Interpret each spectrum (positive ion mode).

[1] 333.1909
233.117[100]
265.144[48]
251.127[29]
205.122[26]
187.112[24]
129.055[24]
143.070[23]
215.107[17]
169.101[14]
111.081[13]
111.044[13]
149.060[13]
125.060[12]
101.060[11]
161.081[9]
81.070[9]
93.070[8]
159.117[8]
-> Ion C16H29O7+, likely [M+H]+ of C16H28O7; structure open. Observed at 367 s.
Fragment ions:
- 265.144 C15H21O4+
- 251.127 C14H19O4+
- 233.117 C14H17O3+
- 215.107 C14H15O2+
- 205.122 C13H17O2+
- 187.112 C13H15O+
- 169.101 C13H13+
- 161.081 C7H13O4+
- 159.117 C12H15+
- 149.060 C9H9O2+
- 143.070 C7H11O3+
- 129.055 C6H9O3+
- 125.060 C7H9O2+
- 111.081 C7H11O+
- 111.044 C6H7O2+
- 101.060 C5H9O2+
- 93.070 C7H9+
- 81.070 C6H9+

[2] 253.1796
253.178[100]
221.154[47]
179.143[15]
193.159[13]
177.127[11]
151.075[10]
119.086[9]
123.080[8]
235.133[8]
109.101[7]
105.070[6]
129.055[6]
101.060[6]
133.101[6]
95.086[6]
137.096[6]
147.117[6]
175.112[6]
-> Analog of Methyl jasmonate (CCC=CCC1C(=O)CCC1CC(=O)OC); mass difference +28.0313, +C2H4. Formula C15H24O3, [M+H]+. The formula is firmer than the structure. Observed at 438 s.
Fragment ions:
- 253.178 precursor
- 221.154 C14H21O2+
- 193.159 C13H21O+
- 179.143 C12H19O+
- 177.127 C12H17O+
- 175.112 C12H15O+
- 151.075 C9H11O2+
- 147.117 C11H15+
- 137.096 C9H13O+
- 133.101 C10H13+
- 123.080 C8H11O+
- 119.086 C9H11+
- 109.101 C8H13+
- 105.070 C8H9+
- 95.086 C7H11+

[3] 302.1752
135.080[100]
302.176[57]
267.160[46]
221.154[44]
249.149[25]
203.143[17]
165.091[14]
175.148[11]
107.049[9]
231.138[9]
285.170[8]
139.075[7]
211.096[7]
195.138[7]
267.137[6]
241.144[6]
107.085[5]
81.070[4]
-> The ion is C18H24NO3+. Observed at 351 s.
Fragment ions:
- 302.176 precursor
- 249.149 C15H21O3+
- 231.138 C15H19O2+
- 221.154 C14H21O2+
- 203.143 C14H19O+
- 195.138 C12H19O2+
- 175.148 C13H19+
- 165.091 C10H13O2+
- 139.075 C8H11O2+
- 135.080 C9H11O+
- 107.085 C8H11+
- 107.049 C7H7O+
- 81.070 C6H9+

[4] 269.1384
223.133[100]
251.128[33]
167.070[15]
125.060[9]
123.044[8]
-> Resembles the [M+H]+ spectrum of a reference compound (CC(C(=O)O)=C1CCC2(C)CCC(O)C(C)C2C1=O, m/z 267.1591); the precursor differs by +O -CH2. Likely C14H20O5, observed as [M+H]+. The scaffold is a hypothesis. Observed at 429 s.
Fragment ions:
- 251.128 C14H19O4+
- 223.133 C13H19O3+
- 125.060 C7H9O2+
- 123.044 C7H7O2+

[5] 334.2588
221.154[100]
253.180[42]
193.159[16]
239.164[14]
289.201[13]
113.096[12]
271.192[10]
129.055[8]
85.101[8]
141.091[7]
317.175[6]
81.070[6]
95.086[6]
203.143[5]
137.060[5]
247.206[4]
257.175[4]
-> Ion C17H36NO5+, likely [M+NH4]+ of C17H32O5; structure open. Observed at 490 s.
Fragment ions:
- 289.201 C15H29O5+
- 257.175 C14H25O4+
- 253.180 C15H25O3+
- 239.164 C14H23O3+
- 221.154 C14H21O2+
- 203.143 C14H19O+
- 141.091 C8H13O2+
- 137.060 C8H9O2+
- 129.055 C6H9O3+
- 113.096 C7H13O+
- 95.086 C7H11+
- 85.101 C6H13+
- 81.070 C6H9+

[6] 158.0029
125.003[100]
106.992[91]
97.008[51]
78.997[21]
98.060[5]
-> Unassigned. Observed at 88 s.

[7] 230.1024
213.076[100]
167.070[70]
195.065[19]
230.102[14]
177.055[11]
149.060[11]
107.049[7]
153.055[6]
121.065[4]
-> The ion is C10H16NO5+. Observed at 126 s.
Fragment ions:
- 230.102 precursor
- 213.076 C10H13O5+
- 195.065 C10H11O4+
- 177.055 C10H9O3+
- 167.070 C9H11O3+
- 153.055 C8H9O3+
- 149.060 C9H9O2+
- 121.065 C8H9O+
- 107.049 C7H7O+

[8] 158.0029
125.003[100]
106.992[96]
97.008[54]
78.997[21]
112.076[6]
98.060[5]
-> Unassigned. Observed at 95 s.

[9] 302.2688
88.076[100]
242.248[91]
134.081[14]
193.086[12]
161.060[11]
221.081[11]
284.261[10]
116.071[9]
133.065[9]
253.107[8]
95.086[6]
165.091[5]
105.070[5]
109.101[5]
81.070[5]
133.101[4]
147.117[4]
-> The ion is C17H36NO3+. Class: Carboxylic acids and derivatives. Observed at 548 s.
Fragment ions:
- 242.248 C15H32NO+
- 147.117 C11H15+
- 134.081 C5H12NO3+
- 133.101 C10H13+
- 116.071 C5H10NO2+
- 109.101 C8H13+
- 105.070 C8H9+
- 95.086 C7H11+
- 88.076 C4H10NO+
- 81.070 C6H9+

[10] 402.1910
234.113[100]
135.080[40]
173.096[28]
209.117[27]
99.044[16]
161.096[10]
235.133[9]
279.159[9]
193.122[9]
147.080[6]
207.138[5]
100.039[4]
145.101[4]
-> Ion C22H28NO6+, likely [M+H]+ of C22H27NO6; structure open. Class: Benzene and substituted derivatives. Observed at 448 s.
Chance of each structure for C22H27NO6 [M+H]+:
- CC(C)(c1ccc(OCC(O)CO)cc1)c1ccc(OCC2CNC(=O)O2)cc1 (in silico) (0.22)
- other (0.78)
Fragment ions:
- 279.159 C16H23O4+
- 235.133 C14H19O3+
- 234.113 C13H16NO3+
- 209.117 C12H17O3+
- 207.138 C13H19O2+
- 193.122 C12H17O2+
- 173.096 C12H13O+
- 161.096 C11H13O+
- 147.080 C10H11O+
- 145.101 C11H13+
- 135.080 C9H11O+
- 100.039 C4H6NO2+
- 99.044 C5H7O2+

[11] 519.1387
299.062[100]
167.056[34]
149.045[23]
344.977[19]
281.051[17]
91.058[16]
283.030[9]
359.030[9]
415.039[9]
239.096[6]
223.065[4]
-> Not annotated. Observed at 678 s.

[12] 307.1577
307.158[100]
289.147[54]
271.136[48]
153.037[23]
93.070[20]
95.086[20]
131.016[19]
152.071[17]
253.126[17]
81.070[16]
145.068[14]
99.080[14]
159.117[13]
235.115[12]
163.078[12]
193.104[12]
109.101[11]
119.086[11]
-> Formula only (level 4): ion C14H27O5S+; adduct uncertain. Observed at 312 s.
Fragment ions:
- 307.158 precursor
- 289.147 C14H25O4S+
- 271.136 C14H23O3S+
- 253.126 C14H21O2S+
- 235.115 C14H19OS+
- 193.104 C12H17S+
- 163.078 C7H15O2S+
- 159.117 C12H15+
- 153.037 C8H9OS+
- 145.068 C7H13OS+
- 131.016 C5H7O2S+
- 119.086 C9H11+
- 109.101 C8H13+
- 99.080 C6H11O+
- 95.086 C7H11+
- 93.070 C7H9+
- 81.070 C6H9+

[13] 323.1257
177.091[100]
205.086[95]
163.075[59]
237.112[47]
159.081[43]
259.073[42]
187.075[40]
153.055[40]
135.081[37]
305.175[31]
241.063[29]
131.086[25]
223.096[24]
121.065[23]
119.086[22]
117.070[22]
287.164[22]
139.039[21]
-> The ion is C18H20NaO4+. Another ion of the same compound would help confirm this. Observed at 446 s.
Fragment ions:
- 237.112 C13H17O4+
- 223.096 C12H15O4+
- 205.086 C12H13O3+
- 187.075 C12H11O2+
- 177.091 C11H13O2+
- 163.075 C10H11O2+
- 159.081 C11H11O+
- 153.055 C8H9O3+
- 139.039 C7H7O3+
- 135.081 C9H11O+
- 131.086 C10H11+
- 121.065 C8H9O+
- 119.086 C9H11+
- 117.070 C9H9+

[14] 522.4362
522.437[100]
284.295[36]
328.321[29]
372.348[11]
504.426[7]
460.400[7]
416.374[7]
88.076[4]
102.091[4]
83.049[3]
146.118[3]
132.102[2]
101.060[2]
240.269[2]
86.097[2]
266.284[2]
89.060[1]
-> Ion formula probably C28H60NO7+. Observed at 575 s.
Chance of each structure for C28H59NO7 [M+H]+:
- CCCCCCCCCCCCCCN(CCOCCOCCO)CCOCCOCCOCCO (in silico) (0.09)
- CCCCCCCCCCCCCCN(CCOCCO)CCOCCOCCOCCOCCO (in silico) (0.04)
- other (0.87)
Fragment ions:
- 522.437 precursor
- 504.426 C28H58NO6+
- 460.400 C26H54NO5+
- 416.374 C24H50NO4+
- 372.348 C22H46NO3+
- 328.321 C20H42NO2+
- 284.295 C18H38NO+
- 266.284 C18H36N+
- 240.269 C16H34N+
- 146.118 C7H16NO2+
- 132.102 C6H14NO2+
- 102.091 C5H12NO+
- 101.060 C5H9O2+
- 88.076 C4H10NO+
- 86.097 C5H12N+
- 83.049 C5H7O+

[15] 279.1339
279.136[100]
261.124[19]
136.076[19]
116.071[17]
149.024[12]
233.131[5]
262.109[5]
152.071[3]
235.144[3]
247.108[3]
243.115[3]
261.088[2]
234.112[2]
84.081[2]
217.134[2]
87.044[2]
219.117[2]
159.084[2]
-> Unassigned. Observed at 130 s.

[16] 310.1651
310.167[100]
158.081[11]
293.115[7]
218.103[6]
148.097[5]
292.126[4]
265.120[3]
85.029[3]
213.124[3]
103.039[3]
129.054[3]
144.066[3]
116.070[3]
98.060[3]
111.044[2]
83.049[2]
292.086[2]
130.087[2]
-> The ion is C16H24NO5+. Another ion of the same compound would help confirm this. Observed at 61 s.
Fragment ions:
- 310.167 precursor
- 218.103 C9H16NO5+
- 158.081 C7H12NO3+
- 148.097 C6H14NO3+
- 144.066 C6H10NO3+
- 130.087 C6H12NO2+
- 129.054 C6H9O3+
- 116.070 C5H10NO2+
- 111.044 C6H7O2+
- 103.039 C4H7O3+
- 98.060 C5H8NO+
- 85.029 C4H5O2+
- 83.049 C5H7O+

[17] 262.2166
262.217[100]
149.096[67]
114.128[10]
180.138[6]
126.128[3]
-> The ion is C17H28NO+. Observed at 384 s.
Fragment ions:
- 262.217 precursor
- 180.138 C11H18NO+
- 149.096 C10H13O+
- 126.128 C8H16N+
- 114.128 C7H16N+

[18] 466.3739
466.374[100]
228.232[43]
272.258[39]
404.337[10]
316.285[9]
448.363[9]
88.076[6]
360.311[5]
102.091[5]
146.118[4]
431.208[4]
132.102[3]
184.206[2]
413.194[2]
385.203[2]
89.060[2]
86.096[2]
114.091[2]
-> Ion formula probably C24H52NO7+. Observed at 455 s.
Fragment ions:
- 466.374 precursor
- 448.363 C24H50NO6+
- 404.337 C22H46NO5+
- 360.311 C20H42NO4+
- 316.285 C18H38NO3+
- 272.258 C16H34NO2+
- 228.232 C14H30NO+
- 184.206 C12H26N+
- 146.118 C7H16NO2+
- 132.102 C6H14NO2+
- 114.091 C6H12NO+
- 102.091 C5H12NO+
- 88.076 C4H10NO+
- 86.096 C5H12N+

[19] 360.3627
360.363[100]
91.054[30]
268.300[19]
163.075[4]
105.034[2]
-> The ion is C25H46N+. Class: Benzene and substituted derivatives. Observed at 627 s.
Fragment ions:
- 360.363 precursor
- 268.300 C18H38N+
- 91.054 C7H7+

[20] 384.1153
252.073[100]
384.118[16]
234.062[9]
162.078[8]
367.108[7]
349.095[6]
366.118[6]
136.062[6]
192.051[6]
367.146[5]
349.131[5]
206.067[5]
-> Tentative: S-N6-succinyladenosine (C14H17N5O8, [M+H]+), O=C(O)CC(Nc1ncnc2c1ncn2C1OC(CO)C(O)C1O)C(=O)O, or a close isomer. (Nucleosides, nucleotides, and analogues / Purine nucleosides). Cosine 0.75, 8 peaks. Observed at 128 s.
Fragment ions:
- 384.118 precursor
- 252.073 C9H10N5O4+
- 162.078 C7H8N5+
- 136.062 C5H6N5+

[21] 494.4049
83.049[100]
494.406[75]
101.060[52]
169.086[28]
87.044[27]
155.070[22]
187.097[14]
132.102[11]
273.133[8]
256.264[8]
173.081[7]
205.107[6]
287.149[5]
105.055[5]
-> The ion is C26H56NO7+. Observed at 512 s.
Fragment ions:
- 494.406 precursor
- 256.264 C16H34NO+
- 205.107 C9H17O5+
- 187.097 C9H15O4+
- 173.081 C8H13O4+
- 169.086 C9H13O3+
- 155.070 C8H11O3+
- 132.102 C6H14NO2+
- 105.055 C4H9O3+
- 101.060 C5H9O2+
- 87.044 C4H7O2+
- 83.049 C5H7O+

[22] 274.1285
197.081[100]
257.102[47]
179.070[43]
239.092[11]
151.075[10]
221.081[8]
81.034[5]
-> The ion is C12H20NO6+. Observed at 188 s.
Fragment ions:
- 257.102 C12H17O6+
- 239.092 C12H15O5+
- 221.081 C12H13O4+
- 197.081 C10H13O4+
- 179.070 C10H11O3+
- 151.075 C9H11O2+
- 81.034 C5H5O+

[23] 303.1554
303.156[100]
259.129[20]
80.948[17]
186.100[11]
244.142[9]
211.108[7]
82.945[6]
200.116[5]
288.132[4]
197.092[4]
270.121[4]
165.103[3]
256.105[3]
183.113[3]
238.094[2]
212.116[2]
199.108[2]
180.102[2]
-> Ion C13H23N2O6+, likely [M+H]+ of C13H22N2O6; structure open. Class: Carboxylic acids and derivatives. Observed at 49 s.
Chance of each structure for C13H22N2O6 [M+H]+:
- CN=C1CC(O)(CO)CC(NC(C(=O)O)C(C)O)=C1OC (0.13)
- Palythinol, COC1=C(NC(C)CO)CC(O)(CO)CC1=NCC(=O)O (0.05)
- COC1=C(NCC(C)O)CC(O)(CO)CC1=NCC(=O)O (0.04)
- other (0.78)
Fragment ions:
- 303.156 precursor
- 288.132 C12H20N2O6+•
- 270.121 C12H18N2O5+•
- 259.129 C11H19N2O5+
- 256.105 C11H16N2O5+•
- 238.094 C11H14N2O4+•
- 211.108 C10H15N2O3+
- 199.108 C9H15N2O3+
- 197.092 C9H13N2O3+
- 183.113 C9H15N2O2+
- 180.102 C10H14NO2+
- 165.103 C9H13N2O+

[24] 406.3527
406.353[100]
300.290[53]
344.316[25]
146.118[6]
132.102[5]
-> The ion is C22H48NO5+. Class: Organonitrogen compounds. Observed at 519 s.
Fragment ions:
- 406.353 precursor
- 344.316 C20H42NO3+
- 300.290 C18H38NO2+
- 146.118 C7H16NO2+
- 132.102 C6H14NO2+

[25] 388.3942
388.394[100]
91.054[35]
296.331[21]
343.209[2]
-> The ion is C27H50N+. Class: Benzene and substituted derivatives. Observed at 643 s.
Fragment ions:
- 388.394 precursor
- 296.331 C20H42N+
- 91.054 C7H7+

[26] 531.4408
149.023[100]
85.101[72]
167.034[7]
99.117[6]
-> The ion is C34H59O4+. Class: Benzene and substituted derivatives. Observed at 709 s.
Fragment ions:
- 167.034 C8H7O4+
- 149.023 C8H5O3+
- 99.117 C7H15+
- 85.101 C6H13+

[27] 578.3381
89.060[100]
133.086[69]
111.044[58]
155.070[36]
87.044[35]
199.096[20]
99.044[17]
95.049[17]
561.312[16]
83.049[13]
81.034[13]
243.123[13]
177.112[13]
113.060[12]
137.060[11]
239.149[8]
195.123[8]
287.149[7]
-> Ion C24H52NO14+, likely [M+NH4]+ of C24H48O14; structure open. Observed at 228 s.
Fragment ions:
- 561.312 C24H49O14+
- 287.149 C14H23O6+
- 243.123 C12H19O5+
- 239.149 C10H23O6+
- 199.096 C10H15O4+
- 195.123 C8H19O5+
- 177.112 C8H17O4+
- 155.070 C8H11O3+
- 137.060 C8H9O2+
- 133.086 C6H13O3+
- 113.060 C6H9O2+
- 111.044 C6H7O2+
- 99.044 C5H7O2+
- 95.049 C6H7O+
- 89.060 C4H9O2+
- 87.044 C4H7O2+
- 83.049 C5H7O+
- 81.034 C5H5O+

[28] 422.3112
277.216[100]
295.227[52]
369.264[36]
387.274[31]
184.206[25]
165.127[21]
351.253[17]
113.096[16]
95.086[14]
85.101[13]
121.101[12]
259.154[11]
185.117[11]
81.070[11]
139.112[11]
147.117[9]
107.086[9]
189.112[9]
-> The ion is C21H44NO7+. Class: Fatty Acyls. Observed at 466 s.
Fragment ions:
- 387.274 C21H39O6+
- 369.264 C21H37O5+
- 351.253 C21H35O4+
- 295.227 C18H31O3+
- 277.216 C18H29O2+
- 189.112 C9H17O4+
- 185.117 C10H17O3+
- 184.206 C12H26N+
- 165.127 C11H17O+
- 147.117 C11H15+
- 139.112 C9H15O+
- 121.101 C9H13+
- 113.096 C7H13O+
- 107.086 C8H11+
- 95.086 C7H11+
- 85.101 C6H13+
- 81.070 C6H9+

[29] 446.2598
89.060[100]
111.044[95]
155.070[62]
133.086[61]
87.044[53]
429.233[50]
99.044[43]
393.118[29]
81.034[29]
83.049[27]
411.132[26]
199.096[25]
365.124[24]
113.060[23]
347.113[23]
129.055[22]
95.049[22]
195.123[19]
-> Ion C18H40NO11+, likely [M+NH4]+ of C18H36O11; structure open. Class: Organooxygen compounds. Observed at 180 s.
Fragment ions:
- 429.233 C18H37O11+
- 199.096 C10H15O4+
- 195.123 C8H19O5+
- 155.070 C8H11O3+
- 133.086 C6H13O3+
- 129.055 C6H9O3+
- 113.060 C6H9O2+
- 111.044 C6H7O2+
- 99.044 C5H7O2+
- 95.049 C6H7O+
- 89.060 C4H9O2+
- 87.044 C4H7O2+
- 83.049 C5H7O+
- 81.034 C5H5O+

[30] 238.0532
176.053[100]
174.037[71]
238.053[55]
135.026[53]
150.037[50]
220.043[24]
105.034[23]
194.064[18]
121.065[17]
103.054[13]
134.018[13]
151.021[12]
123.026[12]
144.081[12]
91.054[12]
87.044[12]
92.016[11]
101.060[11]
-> Ion C11H12NO3S+, likely [M+H]+ of C11H11NO3S; structure open. Observed at 265 s.
Fragment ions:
- 238.053 precursor
- 220.043 C11H10NO2S+
- 194.064 C10H12NOS+
- 176.053 C10H10NS+
- 174.037 C10H8NS+
- 151.021 C8H7OS+
- 150.037 C8H8NS+
- 144.081 C10H10N+
- 135.026 C8H7S+
- 134.018 C8H6S+•
- 123.026 C7H7S+
- 121.065 C8H9O+
- 105.034 C7H5O+
- 103.054 C8H7+
- 101.060 C5H9O2+
- 92.016 C2H6NOS+
- 91.054 C7H7+
- 87.044 C4H7O2+

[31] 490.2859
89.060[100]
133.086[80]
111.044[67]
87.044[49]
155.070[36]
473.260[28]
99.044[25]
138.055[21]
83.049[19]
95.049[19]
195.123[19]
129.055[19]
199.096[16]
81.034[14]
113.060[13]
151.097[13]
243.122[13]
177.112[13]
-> The ion is C20H44NO12+. Observed at 206 s.
Fragment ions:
- 473.260 C20H41O12+
- 243.122 C12H19O5+
- 199.096 C10H15O4+
- 195.123 C8H19O5+
- 177.112 C8H17O4+
- 155.070 C8H11O3+
- 151.097 C6H15O4+
- 133.086 C6H13O3+
- 129.055 C6H9O3+
- 113.060 C6H9O2+
- 111.044 C6H7O2+
- 99.044 C5H7O2+
- 95.049 C6H7O+
- 89.060 C4H9O2+
- 87.044 C4H7O2+
- 83.049 C5H7O+
- 81.034 C5H5O+

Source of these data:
Source given for the study: environmental samples
Mass spectrometer: Q Exactive
Study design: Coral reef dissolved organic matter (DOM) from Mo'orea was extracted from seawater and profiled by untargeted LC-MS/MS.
Setting: coral reef, Mo'orea
Method: Q Exactive LC-MS/MS, PPL extract
Material: seawater DOM (PPL extract)
Project: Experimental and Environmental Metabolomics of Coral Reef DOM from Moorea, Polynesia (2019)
